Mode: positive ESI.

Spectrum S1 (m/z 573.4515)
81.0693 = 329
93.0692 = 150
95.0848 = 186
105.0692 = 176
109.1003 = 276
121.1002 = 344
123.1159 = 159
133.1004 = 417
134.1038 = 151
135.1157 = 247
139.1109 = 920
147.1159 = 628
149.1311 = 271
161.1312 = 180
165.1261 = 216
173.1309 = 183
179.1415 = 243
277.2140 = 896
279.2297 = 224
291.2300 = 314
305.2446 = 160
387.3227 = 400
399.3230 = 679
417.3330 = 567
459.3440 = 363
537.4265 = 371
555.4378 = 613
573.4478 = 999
Ion formula probably C36H61O5+. Estimated probability 0.65. Observed at 403 s. Collision energy 27.
Peak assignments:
573.4478 = precursor
555.4378 = C36H59O4+ (H2O lost)
537.4265 = C36H57O3+ (2 H2O lost)
459.3440 = C29H47O4+
417.3330 = C27H45O3+
399.3230 = C27H43O2+
387.3227 = C26H43O2+
305.2446 = C20H33O2+
291.2300 = C19H31O2+
279.2297 = C18H31O2+
277.2140 = C18H29O2+
179.1415 = C12H19O+
173.1309 = C13H17+
165.1261 = C11H17O+
161.1312 = C12H17+
149.1311 = C11H17+
147.1159 = C11H15+
139.1109 = C9H15O+
135.1157 = C10H15+
133.1004 = C10H13+
123.1159 = C9H15+
121.1002 = C9H13+
109.1003 = C8H13+
105.0692 = C8H9+
95.0848 = C7H11+
93.0692 = C7H9+
81.0693 = C6H9+

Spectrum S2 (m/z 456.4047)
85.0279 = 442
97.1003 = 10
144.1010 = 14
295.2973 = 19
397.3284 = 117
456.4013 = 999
acylcarnitine; CAR 20:0; C27H53NO4; [M+H]+. Branching and the place of the chain on the backbone are not determined. Observed at 403 s. Collision energy 27.
Peak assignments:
456.4013 = precursor
397.3284 = C24H45O4+ (C3H9N lost)
295.2973 = C20H39O+
85.0279 = C4H5O2+

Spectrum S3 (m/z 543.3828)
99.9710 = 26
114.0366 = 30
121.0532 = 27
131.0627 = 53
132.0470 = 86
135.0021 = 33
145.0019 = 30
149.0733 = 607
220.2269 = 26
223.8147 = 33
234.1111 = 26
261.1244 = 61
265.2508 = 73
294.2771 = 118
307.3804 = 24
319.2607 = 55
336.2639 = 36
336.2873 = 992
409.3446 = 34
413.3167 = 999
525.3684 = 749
C29H55N2O5S+; most likely C29H54N2O5S as [M+H]+. No structure assigned. Class: Fatty Acyls. Estimated probability 0.95. Observed at 403 s. Collision energy 27.
Chance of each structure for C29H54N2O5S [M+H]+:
CCCCCCCCC=CCCCCCCCC(=O)SCCNC(=O)CCNC(=O)C(O)C(C)(C)CO (in silico) 0.17
none of these 0.83
Peak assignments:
525.3684 = C29H53N2O4S+ (H2O lost)
413.3167 = C23H45N2O2S+
336.2873 = C21H38NO2+
319.2607 = C21H35O2+
294.2771 = C19H36NO+
265.2508 = C18H33O+
261.1244 = C11H21N2O3S+
149.0733 = C5H13N2OS+
132.0470 = C5H10NOS+
131.0627 = C5H11N2S+

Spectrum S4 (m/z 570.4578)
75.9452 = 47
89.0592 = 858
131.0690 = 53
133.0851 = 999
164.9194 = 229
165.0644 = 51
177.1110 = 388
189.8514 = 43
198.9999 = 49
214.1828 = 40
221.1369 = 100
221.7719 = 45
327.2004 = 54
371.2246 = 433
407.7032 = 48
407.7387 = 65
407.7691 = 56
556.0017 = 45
C29H64NO9+; most likely C29H60O9 as [M+NH4]+. No structure assigned. Class: Organooxygen compounds. Estimated probability 0.93. Observed at 404 s. Collision energy 27.
Chance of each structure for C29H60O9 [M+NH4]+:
CCCCCCCCCCCC(C)OCCOCCOCCOCCOCCOCCOCCOCCO 0.26
CCCCCCCCCCCCCOCCOCCOCCOCCOCCOCCOCCOCCO 0.14
CCCCCCCCCCC(CC)OCCOCCOCCOCCOCCOCCOCCOCCO (in silico) 0.04
CCCCCCC(CCCCCC)OCCOCCOCCOCCOCCOCCOCCOCCO (in silico) 0.03
none of these 0.53
Peak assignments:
371.2246 = C16H35O9+
327.2004 = C14H31O8+
221.1369 = C10H21O5+
177.1110 = C8H17O4+
133.0851 = C6H13O3+
131.0690 = C6H11O3+
89.0592 = C4H9O2+

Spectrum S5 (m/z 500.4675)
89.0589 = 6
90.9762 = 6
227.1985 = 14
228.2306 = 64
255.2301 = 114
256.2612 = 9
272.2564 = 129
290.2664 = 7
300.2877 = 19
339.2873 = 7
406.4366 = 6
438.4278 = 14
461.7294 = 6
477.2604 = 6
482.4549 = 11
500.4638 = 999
Ion formula probably C30H62NO4+. Estimated probability 0.53. Observed at 404 s. Collision energy 27.
Peak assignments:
500.4638 = precursor
482.4549 = C30H60NO3+ (H2O lost)
438.4278 = C28H56NO2+ (C2H6O2 lost)
300.2877 = C18H38NO2+
290.2664 = C16H36NO3+
272.2564 = C16H34NO2+
256.2612 = C16H34NO+
255.2301 = C16H31O2+
228.2306 = C14H30NO+
227.1985 = C14H27O2+

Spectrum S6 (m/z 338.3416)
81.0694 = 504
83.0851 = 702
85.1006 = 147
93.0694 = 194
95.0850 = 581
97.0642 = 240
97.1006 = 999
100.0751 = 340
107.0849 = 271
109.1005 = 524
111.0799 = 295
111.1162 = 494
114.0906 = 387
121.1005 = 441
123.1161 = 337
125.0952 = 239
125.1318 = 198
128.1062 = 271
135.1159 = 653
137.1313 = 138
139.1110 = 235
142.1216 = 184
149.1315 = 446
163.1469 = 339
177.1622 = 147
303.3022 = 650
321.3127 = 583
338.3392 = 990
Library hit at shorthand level: FA 22:1 amide | C22H43NO | [M+H]+. The chain is known only by its carbons and double bonds. Class: fatty acid amide. Observed at 404 s. Collision energy 27.
Peak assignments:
338.3392 = precursor
321.3127 = C22H41O+ (NH3 lost)
303.3022 = C22H39+ (H2O + NH3 lost)
177.1622 = C13H21+
163.1469 = C12H19+
149.1315 = C11H17+
142.1216 = C8H16NO+
139.1110 = C9H15O+
137.1313 = C10H17+
135.1159 = C10H15+
128.1062 = C7H14NO+
125.1318 = C9H17+
125.0952 = C8H13O+
123.1161 = C9H15+
121.1005 = C9H13+
114.0906 = C6H12NO+
111.1162 = C8H15+
111.0799 = C7H11O+
109.1005 = C8H13+
107.0849 = C8H11+
100.0751 = C5H10NO+
97.1006 = C7H13+
97.0642 = C6H9O+
95.0850 = C7H11+
93.0694 = C7H9+
85.1006 = C6H13+
83.0851 = C6H11+
81.0694 = C6H9+

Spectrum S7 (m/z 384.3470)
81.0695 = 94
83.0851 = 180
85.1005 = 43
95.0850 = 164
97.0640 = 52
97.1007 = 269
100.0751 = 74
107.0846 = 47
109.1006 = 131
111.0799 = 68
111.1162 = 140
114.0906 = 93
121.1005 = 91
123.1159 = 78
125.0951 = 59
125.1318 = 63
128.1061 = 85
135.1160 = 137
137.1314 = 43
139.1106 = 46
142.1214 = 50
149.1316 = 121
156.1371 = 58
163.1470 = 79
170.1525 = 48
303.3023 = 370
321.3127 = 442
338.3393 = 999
C23H46NO3+; most likely C23H45NO3 as [M+H]+. No structure assigned. Estimated probability 0.98. Observed at 405 s. Collision energy 27.
Chance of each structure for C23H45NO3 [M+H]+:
23-amino-23-oxotricosanoic acid, NC(=O)CCCCCCCCCCCCCCCCCCCCCC(=O)O 0.14
none of these 0.86
Peak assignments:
338.3393 = C22H44NO+ (CH2O2 lost)
321.3127 = C22H41O+ (CH5NO2 lost)
303.3023 = C22H39+ (CH7NO3 lost)
170.1525 = C10H20NO+
163.1470 = C12H19+
156.1371 = C9H18NO+
149.1316 = C11H17+
142.1214 = C8H16NO+
139.1106 = C9H15O+
137.1314 = C10H17+
135.1160 = C10H15+
128.1061 = C7H14NO+
125.1318 = C9H17+
125.0951 = C8H13O+
123.1159 = C9H15+
121.1005 = C9H13+
114.0906 = C6H12NO+
111.1162 = C8H15+
111.0799 = C7H11O+
109.1006 = C8H13+
107.0846 = C8H11+
100.0751 = C5H10NO+
97.1007 = C7H13+
97.0640 = C6H9O+
95.0850 = C7H11+
85.1005 = C6H13+
83.0851 = C6H11+
81.0695 = C6H9+

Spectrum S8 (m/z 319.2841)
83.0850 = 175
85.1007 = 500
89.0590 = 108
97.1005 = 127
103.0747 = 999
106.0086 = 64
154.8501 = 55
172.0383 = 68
C18H39O4+; most likely C18H38O4 as [M+H]+. No structure assigned. Class: Organooxygen compounds. Estimated probability 0.95. Observed at 405 s. Collision energy 27.
Chance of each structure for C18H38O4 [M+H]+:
1-[2-[2-(2-methoxyethoxy)ethoxy]ethoxy]undecane, CCCCCCCCCCCOCCOCCOCCOC 0.11
none of these 0.89
Peak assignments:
103.0747 = C5H11O2+
97.1005 = C7H13+
85.1007 = C6H13+
83.0850 = C6H11+

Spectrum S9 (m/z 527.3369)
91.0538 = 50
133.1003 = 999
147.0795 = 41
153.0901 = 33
C32H47O6+; most likely C32H46O6 as [M+H]+. No structure assigned. Estimated probability 0.78. Observed at 406 s. Collision energy 27.
Peak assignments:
147.0795 = C10H11O+
133.1003 = C10H13+
91.0538 = C7H7+

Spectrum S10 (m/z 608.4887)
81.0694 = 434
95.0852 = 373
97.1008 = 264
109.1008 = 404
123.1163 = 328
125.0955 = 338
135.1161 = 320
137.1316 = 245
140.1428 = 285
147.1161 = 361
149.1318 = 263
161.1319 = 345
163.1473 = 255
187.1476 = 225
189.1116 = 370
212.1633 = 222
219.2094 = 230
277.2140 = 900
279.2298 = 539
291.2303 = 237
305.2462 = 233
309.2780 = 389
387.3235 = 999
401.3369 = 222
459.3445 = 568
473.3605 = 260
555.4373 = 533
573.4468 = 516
Ion formula probably C36H66NO6+. Another ion of the same compound would help confirm this. Estimated probability 0.59. Observed at 407 s. Collision energy 27.
Peak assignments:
573.4468 = C36H61O5+ (H2O + NH3 lost)
555.4373 = C36H59O4+ (2 H2O + NH3 lost)
387.3235 = C26H43O2+
309.2780 = C20H37O2+
305.2462 = C20H33O2+
291.2303 = C19H31O2+
279.2298 = C18H31O2+
277.2140 = C18H29O2+
219.2094 = C16H27+
212.1633 = C12H22NO2+
189.1116 = C9H17O4+
187.1476 = C14H19+
163.1473 = C12H19+
161.1319 = C12H17+
149.1318 = C11H17+
147.1161 = C11H15+
140.1428 = C9H18N+
137.1316 = C10H17+
135.1161 = C10H15+
125.0955 = C8H13O+
123.1163 = C9H15+
109.1008 = C8H13+
97.1008 = C7H13+
95.0852 = C7H11+
81.0694 = C6H9+

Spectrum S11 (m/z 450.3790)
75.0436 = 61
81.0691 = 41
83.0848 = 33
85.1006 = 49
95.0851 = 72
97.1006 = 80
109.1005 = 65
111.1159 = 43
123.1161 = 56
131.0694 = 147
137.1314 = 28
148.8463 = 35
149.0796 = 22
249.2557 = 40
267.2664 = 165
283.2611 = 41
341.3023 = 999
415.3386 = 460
C24H52NO6+; most likely C24H48O6 as [M+NH4]+. No structure assigned. Class: Glycerolipids. Estimated probability 0.97. Observed at 408 s. Collision energy 27.
Chance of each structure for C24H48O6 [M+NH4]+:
3-(2,3-Dihydroxypropoxy)-2-hydroxypropyl stearate, CCCCCCCCCCCCCCCCCC(=O)OCC(O)COCC(O)CO 0.20
CCCCCCCCCCCCCCCCCC(=O)OC(CO)COCC(O)CO 0.04
none of these 0.76
Peak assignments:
415.3386 = C24H47O5+ (H2O + NH3 lost)
341.3023 = C21H41O3+
131.0694 = C6H11O3+
123.1161 = C9H15+
111.1159 = C8H15+
109.1005 = C8H13+
97.1006 = C7H13+
95.0851 = C7H11+
85.1006 = C6H13+
81.0691 = C6H9+
75.0436 = C3H7O2+

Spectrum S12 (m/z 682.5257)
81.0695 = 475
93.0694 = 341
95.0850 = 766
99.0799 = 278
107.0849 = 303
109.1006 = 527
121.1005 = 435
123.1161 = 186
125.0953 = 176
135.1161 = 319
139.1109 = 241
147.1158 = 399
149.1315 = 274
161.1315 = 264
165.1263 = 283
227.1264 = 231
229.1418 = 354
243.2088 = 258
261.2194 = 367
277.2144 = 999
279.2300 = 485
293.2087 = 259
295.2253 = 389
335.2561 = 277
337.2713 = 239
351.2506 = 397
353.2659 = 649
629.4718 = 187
Precursor ion composition C39H72NO8+; no structure assigned. Observed at 410 s. Collision energy 27.
Peak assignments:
629.4718 = C39H65O6+ (2 H2O + NH3 lost)
353.2659 = C21H37O4+
351.2506 = C21H35O4+
337.2713 = C21H37O3+
335.2561 = C21H35O3+
295.2253 = C18H31O3+
293.2087 = C18H29O3+
279.2300 = C18H31O2+
277.2144 = C18H29O2+
261.2194 = C18H29O+
243.2088 = C18H27+
229.1418 = C12H21O4+
227.1264 = C12H19O4+
165.1263 = C11H17O+
161.1315 = C12H17+
149.1315 = C11H17+
147.1158 = C11H15+
139.1109 = C9H15O+
135.1161 = C10H15+
125.0953 = C8H13O+
123.1161 = C9H15+
121.1005 = C9H13+
109.1006 = C8H13+
107.0849 = C8H11+
99.0799 = C6H11O+
95.0850 = C7H11+
93.0694 = C7H9+
81.0695 = C6H9+

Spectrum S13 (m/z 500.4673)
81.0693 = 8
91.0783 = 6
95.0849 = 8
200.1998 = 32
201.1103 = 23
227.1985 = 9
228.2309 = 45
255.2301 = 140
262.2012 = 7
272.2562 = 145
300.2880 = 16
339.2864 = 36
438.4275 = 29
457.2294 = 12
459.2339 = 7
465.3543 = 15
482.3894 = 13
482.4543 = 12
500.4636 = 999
Ion formula probably C30H62NO4+. Estimated probability 0.53. Observed at 411 s. Collision energy 27.
Peak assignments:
500.4636 = precursor
482.4543 = C30H60NO3+ (H2O lost)
438.4275 = C28H56NO2+ (C2H6O2 lost)
300.2880 = C18H38NO2+
272.2562 = C16H34NO2+
255.2301 = C16H31O2+
228.2309 = C14H30NO+
227.1985 = C14H27O2+
201.1103 = C10H17O4+
200.1998 = C12H26NO+
95.0849 = C7H11+
81.0693 = C6H9+

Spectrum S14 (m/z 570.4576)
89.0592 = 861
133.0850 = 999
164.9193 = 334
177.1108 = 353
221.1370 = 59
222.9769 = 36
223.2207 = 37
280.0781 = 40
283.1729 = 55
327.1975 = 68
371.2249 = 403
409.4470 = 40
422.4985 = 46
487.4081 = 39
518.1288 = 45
C29H64NO9+; most likely C29H60O9 as [M+NH4]+. No structure assigned. Class: Organooxygen compounds. Estimated probability 0.93. Observed at 411 s. Collision energy 27.
Chance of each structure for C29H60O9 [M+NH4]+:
CCCCCCCCCCCC(C)OCCOCCOCCOCCOCCOCCOCCOCCO 0.26
CCCCCCCCCCCCCOCCOCCOCCOCCOCCOCCOCCOCCO 0.14
CCCCCCCCCCC(CC)OCCOCCOCCOCCOCCOCCOCCOCCO (in silico) 0.04
CCCCCCC(CCCCCC)OCCOCCOCCOCCOCCOCCOCCOCCO (in silico) 0.03
none of these 0.53
Peak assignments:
371.2249 = C16H35O9+
283.1729 = C12H27O7+
221.1370 = C10H21O5+
177.1108 = C8H17O4+
133.0850 = C6H13O3+
89.0592 = C4H9O2+

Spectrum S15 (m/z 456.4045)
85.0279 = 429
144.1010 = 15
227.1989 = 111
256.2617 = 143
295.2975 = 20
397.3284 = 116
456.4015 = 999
Lipid: CAR 20:0 (C27H53NO4, [M+H]+). Observed at 412 s. Collision energy 27.
Peak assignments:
456.4015 = precursor
397.3284 = C24H45O4+ (C3H9N lost)
295.2975 = C20H39O+
256.2617 = C16H34NO+
227.1989 = C14H27O2+
85.0279 = C4H5O2+

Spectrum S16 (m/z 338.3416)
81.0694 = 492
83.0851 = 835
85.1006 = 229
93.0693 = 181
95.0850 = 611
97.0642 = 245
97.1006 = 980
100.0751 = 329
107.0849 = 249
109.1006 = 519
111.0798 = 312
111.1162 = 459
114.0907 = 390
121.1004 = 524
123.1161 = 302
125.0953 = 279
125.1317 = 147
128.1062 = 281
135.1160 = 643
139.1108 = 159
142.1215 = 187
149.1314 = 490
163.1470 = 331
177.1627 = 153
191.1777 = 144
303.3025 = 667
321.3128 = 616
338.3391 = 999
C22H43NO, seen as [M+H]+: FA 22:1 amide. Compound class: fatty acid amide. Observed at 412 s. Collision energy 27.
Peak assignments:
338.3391 = precursor
321.3128 = C22H41O+ (NH3 lost)
303.3025 = C22H39+ (H2O + NH3 lost)
177.1627 = C13H21+
163.1470 = C12H19+
149.1314 = C11H17+
142.1215 = C8H16NO+
139.1108 = C9H15O+
135.1160 = C10H15+
128.1062 = C7H14NO+
125.1317 = C9H17+
125.0953 = C8H13O+
123.1161 = C9H15+
121.1004 = C9H13+
114.0907 = C6H12NO+
111.1162 = C8H15+
111.0798 = C7H11O+
109.1006 = C8H13+
107.0849 = C8H11+
100.0751 = C5H10NO+
97.1006 = C7H13+
97.0642 = C6H9O+
95.0850 = C7H11+
93.0693 = C7H9+
85.1006 = C6H13+
83.0851 = C6H11+
81.0694 = C6H9+

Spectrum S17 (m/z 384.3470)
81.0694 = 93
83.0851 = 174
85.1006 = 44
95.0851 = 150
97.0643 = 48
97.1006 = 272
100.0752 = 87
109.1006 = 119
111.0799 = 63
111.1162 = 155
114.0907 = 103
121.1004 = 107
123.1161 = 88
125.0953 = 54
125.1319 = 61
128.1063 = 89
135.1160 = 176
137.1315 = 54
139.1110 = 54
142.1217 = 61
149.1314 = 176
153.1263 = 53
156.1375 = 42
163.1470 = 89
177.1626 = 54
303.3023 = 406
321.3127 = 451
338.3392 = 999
C23H46NO3+; most likely C23H45NO3 as [M+H]+. No structure assigned. Estimated probability 0.93. Observed at 412 s. Collision energy 27.
Chance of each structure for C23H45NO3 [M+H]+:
23-amino-23-oxotricosanoic acid, NC(=O)CCCCCCCCCCCCCCCCCCCCCC(=O)O 0.13
none of these 0.87
Peak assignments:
338.3392 = C22H44NO+ (CH2O2 lost)
321.3127 = C22H41O+ (CH5NO2 lost)
303.3023 = C22H39+ (CH7NO3 lost)
177.1626 = C13H21+
163.1470 = C12H19+
156.1375 = C9H18NO+
153.1263 = C10H17O+
149.1314 = C11H17+
142.1217 = C8H16NO+
139.1110 = C9H15O+
137.1315 = C10H17+
135.1160 = C10H15+
128.1063 = C7H14NO+
125.1319 = C9H17+
125.0953 = C8H13O+
123.1161 = C9H15+
121.1004 = C9H13+
114.0907 = C6H12NO+
111.1162 = C8H15+
111.0799 = C7H11O+
109.1006 = C8H13+
100.0752 = C5H10NO+
97.1006 = C7H13+
97.0643 = C6H9O+
95.0851 = C7H11+
85.1006 = C6H13+
83.0851 = C6H11+
81.0694 = C6H9+

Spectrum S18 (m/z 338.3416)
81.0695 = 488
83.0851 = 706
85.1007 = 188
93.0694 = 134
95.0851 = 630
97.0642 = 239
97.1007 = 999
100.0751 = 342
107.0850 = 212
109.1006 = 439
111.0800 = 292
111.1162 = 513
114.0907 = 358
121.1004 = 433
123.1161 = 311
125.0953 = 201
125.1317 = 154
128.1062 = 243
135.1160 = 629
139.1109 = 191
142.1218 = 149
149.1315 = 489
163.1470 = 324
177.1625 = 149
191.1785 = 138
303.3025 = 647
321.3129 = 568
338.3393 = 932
The ion is C22H44NO+. Class: Fatty Acyls. Estimated probability 1.00. Observed at 419 s. Collision energy 27.
Peak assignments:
338.3393 = precursor
321.3129 = C22H41O+ (NH3 lost)
303.3025 = C22H39+ (H2O + NH3 lost)
177.1625 = C13H21+
163.1470 = C12H19+
149.1315 = C11H17+
142.1218 = C8H16NO+
139.1109 = C9H15O+
135.1160 = C10H15+
128.1062 = C7H14NO+
125.1317 = C9H17+
125.0953 = C8H13O+
123.1161 = C9H15+
121.1004 = C9H13+
114.0907 = C6H12NO+
111.1162 = C8H15+
111.0800 = C7H11O+
109.1006 = C8H13+
107.0850 = C8H11+
100.0751 = C5H10NO+
97.1007 = C7H13+
97.0642 = C6H9O+
95.0851 = C7H11+
93.0694 = C7H9+
85.1007 = C6H13+
83.0851 = C6H11+
81.0695 = C6H9+

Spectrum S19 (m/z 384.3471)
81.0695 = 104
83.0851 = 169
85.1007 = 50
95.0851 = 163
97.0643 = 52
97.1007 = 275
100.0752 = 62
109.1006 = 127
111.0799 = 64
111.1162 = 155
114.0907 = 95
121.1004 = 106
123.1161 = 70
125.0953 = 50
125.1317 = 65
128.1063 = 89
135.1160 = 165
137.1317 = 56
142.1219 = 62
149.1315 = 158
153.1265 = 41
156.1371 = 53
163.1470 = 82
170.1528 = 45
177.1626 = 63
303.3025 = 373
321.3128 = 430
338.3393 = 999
C23H46NO3+; most likely C23H45NO3 as [M+H]+. No structure assigned. Estimated probability 0.98. Observed at 420 s. Collision energy 27.
Chance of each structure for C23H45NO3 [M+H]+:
23-amino-23-oxotricosanoic acid, NC(=O)CCCCCCCCCCCCCCCCCCCCCC(=O)O 0.14
none of these 0.86
Peak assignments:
338.3393 = C22H44NO+ (CH2O2 lost)
321.3128 = C22H41O+ (CH5NO2 lost)
303.3025 = C22H39+ (CH7NO3 lost)
177.1626 = C13H21+
170.1528 = C10H20NO+
163.1470 = C12H19+
156.1371 = C9H18NO+
153.1265 = C10H17O+
149.1315 = C11H17+
142.1219 = C8H16NO+
137.1317 = C10H17+
135.1160 = C10H15+
128.1063 = C7H14NO+
125.1317 = C9H17+
125.0953 = C8H13O+
123.1161 = C9H15+
121.1004 = C9H13+
114.0907 = C6H12NO+
111.1162 = C8H15+
111.0799 = C7H11O+
109.1006 = C8H13+
100.0752 = C5H10NO+
97.1007 = C7H13+
97.0643 = C6H9O+
95.0851 = C7H11+
85.1007 = C6H13+
83.0851 = C6H11+
81.0695 = C6H9+

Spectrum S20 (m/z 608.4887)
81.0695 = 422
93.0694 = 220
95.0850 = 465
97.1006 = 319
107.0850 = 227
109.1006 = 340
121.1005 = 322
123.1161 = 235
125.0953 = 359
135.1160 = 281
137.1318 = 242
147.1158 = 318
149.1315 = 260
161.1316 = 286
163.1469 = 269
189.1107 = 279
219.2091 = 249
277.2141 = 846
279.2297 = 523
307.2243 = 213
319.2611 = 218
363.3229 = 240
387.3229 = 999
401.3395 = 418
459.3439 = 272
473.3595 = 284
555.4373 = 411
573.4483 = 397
Ion formula probably C36H66NO6+. Another ion of the same compound would help confirm this. Estimated probability 0.74. Observed at 421 s. Collision energy 27.
Peak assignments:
573.4483 = C36H61O5+ (H2O + NH3 lost)
555.4373 = C36H59O4+ (2 H2O + NH3 lost)
401.3395 = C27H45O2+
387.3229 = C26H43O2+
363.3229 = C24H43O2+
319.2611 = C21H35O2+
307.2243 = C19H31O3+
279.2297 = C18H31O2+
277.2141 = C18H29O2+
219.2091 = C16H27+
189.1107 = C9H17O4+
163.1469 = C12H19+
161.1316 = C12H17+
149.1315 = C11H17+
147.1158 = C11H15+
137.1318 = C10H17+
135.1160 = C10H15+
125.0953 = C8H13O+
123.1161 = C9H15+
121.1005 = C9H13+
109.1006 = C8H13+
107.0850 = C8H11+
97.1006 = C7H13+
95.0850 = C7H11+
93.0694 = C7H9+
81.0695 = C6H9+

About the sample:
Sample origin: Helicoverpa armigera
Instrument: Thermo Fusion Tribrid Orbitrap
Study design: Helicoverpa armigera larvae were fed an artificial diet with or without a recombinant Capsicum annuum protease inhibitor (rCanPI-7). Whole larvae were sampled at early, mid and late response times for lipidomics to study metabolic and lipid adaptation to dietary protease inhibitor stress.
Treatment: artificial diet (control)
Time: early response (0.5-6 h)
Method: positive mode
Material: whole larvae
Medium: artificial diet
Title: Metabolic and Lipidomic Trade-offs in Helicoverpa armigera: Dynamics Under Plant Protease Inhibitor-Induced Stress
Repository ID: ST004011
